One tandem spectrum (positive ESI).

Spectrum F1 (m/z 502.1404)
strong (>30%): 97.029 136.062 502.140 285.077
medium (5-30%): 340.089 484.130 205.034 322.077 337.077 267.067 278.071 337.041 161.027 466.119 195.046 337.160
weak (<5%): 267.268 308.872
Formula C17H18F3N9O6 ([M+H]+), rings plus double bonds: 12. No structure assigned. tR 1.9 min.
Assigned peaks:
- 502.140 precursor
- 484.130 C17H17F3N9O5+ loss of H2O
- 466.119 C17H15F3N9O4+ loss of 2 H2O
- 340.089 C11H9F3N9O+
- 322.077 C11H7F3N9+
- 205.034 C6H4F3N4O+

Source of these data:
Organism: Jatropha podagrica
Instrument: Orbitrap Fusion
Setting: botanical garden, adult live plants
Material: stem
Data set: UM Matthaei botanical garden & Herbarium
Keywords: Plant peptides
Accession: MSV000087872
